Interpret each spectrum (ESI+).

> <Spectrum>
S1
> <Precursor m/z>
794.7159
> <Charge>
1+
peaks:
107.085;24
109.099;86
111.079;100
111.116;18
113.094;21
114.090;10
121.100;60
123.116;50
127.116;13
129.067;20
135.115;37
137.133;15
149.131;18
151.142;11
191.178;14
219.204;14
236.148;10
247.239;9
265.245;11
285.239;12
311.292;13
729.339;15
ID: Best ion formula, uncertain: C49H96NO6+. Eluted at 17.5 min. CE 61.

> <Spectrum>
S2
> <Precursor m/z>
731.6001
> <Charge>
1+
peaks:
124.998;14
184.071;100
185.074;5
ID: Fragments: 184.071 C5H15NO4P+, 124.998 C2H6O4P+. The ion is C41H84N2O6P+. Eluted at 2.6 min. CE 56.

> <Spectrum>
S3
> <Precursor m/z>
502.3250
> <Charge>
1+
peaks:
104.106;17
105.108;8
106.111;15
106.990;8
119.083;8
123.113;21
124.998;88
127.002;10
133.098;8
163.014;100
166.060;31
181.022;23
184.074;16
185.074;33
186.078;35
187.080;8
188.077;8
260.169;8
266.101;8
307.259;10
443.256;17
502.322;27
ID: The ion is C26H49NO6P+. This ion alone may not settle the call. Eluted at 4.7 min. CE 38.

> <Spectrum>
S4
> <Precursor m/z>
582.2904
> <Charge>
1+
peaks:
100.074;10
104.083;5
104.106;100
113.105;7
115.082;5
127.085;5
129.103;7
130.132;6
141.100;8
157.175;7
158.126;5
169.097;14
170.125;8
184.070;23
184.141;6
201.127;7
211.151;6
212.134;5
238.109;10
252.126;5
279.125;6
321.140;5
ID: The ion is C28H50KNO7P+. This ion alone may not settle the call. Eluted at 4.7 min. CE 44.

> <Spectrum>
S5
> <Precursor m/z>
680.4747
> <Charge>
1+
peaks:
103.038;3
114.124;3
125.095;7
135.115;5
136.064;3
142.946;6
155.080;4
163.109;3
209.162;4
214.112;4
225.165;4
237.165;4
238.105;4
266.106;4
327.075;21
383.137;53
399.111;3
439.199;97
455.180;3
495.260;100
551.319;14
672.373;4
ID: The ion is C42H67NO4P+. This ion alone may not settle the call. Eluted at 17.0 min. CE 52.

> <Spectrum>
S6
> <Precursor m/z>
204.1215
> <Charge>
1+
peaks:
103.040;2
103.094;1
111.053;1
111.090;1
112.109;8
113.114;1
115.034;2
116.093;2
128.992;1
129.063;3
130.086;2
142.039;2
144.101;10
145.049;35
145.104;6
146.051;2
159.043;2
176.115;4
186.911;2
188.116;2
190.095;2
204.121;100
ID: The ion is C9H18NO4+. Eluted at 5.8 min. CE 14.

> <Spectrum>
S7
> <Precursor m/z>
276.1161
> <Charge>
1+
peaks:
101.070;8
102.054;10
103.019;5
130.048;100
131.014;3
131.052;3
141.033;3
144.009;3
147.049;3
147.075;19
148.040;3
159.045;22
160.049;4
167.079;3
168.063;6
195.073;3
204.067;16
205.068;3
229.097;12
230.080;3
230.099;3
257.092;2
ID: The ion is C10H18N3O6+. Class: Carboxylic acids and derivatives. Eluted at 14.4 min. CE 20.

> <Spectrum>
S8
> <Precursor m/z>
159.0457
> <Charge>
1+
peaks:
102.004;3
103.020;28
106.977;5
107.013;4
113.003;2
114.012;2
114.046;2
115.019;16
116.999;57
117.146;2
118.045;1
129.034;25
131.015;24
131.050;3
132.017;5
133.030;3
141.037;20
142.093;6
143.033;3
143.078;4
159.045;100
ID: The ion is C7H11O2S+. Possibly formed in the source. Eluted at 10.5 min. CE 10.

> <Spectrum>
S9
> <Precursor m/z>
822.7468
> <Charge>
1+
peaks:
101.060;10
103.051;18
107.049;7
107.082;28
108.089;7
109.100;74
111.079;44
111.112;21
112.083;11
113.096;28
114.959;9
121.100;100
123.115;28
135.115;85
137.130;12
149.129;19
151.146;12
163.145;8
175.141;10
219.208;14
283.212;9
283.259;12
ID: Best ion formula, uncertain: C51H100NO6+. Eluted at 17.6 min. CE 63.

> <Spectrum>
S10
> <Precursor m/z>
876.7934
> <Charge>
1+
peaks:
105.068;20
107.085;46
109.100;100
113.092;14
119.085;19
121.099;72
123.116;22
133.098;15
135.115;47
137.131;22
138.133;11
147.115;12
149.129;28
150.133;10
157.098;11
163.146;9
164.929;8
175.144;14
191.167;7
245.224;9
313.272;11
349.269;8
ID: Fragment formulas: 121.099 C9H13+, 109.100 C8H13+. Best ion formula, uncertain: C55H106NO6+. Eluted at 17.6 min. CE 68.

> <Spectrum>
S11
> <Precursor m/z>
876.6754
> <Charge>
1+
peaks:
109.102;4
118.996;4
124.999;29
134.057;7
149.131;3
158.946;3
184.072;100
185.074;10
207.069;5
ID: [M+H]+ of PC O-44:6, C52H94NO7P (rule-based lipid annotation). Only the total of carbons and double bonds is known. Eluted at 2.3 min. CE 68.

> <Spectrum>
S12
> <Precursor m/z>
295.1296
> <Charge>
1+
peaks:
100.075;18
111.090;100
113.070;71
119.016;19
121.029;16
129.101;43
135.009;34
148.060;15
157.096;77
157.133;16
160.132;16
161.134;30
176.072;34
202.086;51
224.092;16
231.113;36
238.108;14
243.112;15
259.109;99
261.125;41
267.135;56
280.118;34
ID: Formula only (level 4): C11H22N2O5S, [M+H]+. Eluted at 15.9 min. CE 21.

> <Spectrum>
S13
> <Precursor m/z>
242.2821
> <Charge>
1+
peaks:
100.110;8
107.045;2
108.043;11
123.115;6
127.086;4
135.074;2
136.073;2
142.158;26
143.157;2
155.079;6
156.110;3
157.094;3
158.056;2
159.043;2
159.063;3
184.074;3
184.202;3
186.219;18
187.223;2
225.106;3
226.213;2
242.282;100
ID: The ion is C16H36N+. Eluted at 18.6 min. CE 17.

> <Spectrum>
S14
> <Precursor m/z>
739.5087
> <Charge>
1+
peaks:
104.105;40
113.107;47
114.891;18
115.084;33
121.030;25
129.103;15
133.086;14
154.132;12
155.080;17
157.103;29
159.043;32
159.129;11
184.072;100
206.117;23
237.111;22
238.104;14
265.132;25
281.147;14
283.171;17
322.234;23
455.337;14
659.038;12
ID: [M+K]+ of SM 34:2;O2, C39H77N2O6P. This ion alone may not settle the call. Eluted at 4.5 min. CE 56.7.

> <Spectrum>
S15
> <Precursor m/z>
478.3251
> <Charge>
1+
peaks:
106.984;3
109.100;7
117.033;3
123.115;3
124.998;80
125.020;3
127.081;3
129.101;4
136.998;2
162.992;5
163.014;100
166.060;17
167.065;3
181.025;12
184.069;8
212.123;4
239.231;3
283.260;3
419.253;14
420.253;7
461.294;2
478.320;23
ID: The ion is C24H49NO6P+. Eluted at 4.6 min. CE 35.8.

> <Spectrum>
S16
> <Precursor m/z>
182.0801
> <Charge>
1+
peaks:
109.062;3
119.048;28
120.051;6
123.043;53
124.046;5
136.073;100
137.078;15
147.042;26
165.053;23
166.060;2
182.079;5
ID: [M+H]+, C9H11NO3, NC(Cc1ccc(O)cc1)C(=O)O, Tyrosine [level 2]. Eluted at 6.6 min. CE 12.1.

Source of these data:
Sample origin: Homo sapiens
Mass spectrometer: Agilent 6550 QTOF
Run details: material: follicular fluid; method: HILIC positive mode; fertility status: Control; sample source: Follicular fluid
Project: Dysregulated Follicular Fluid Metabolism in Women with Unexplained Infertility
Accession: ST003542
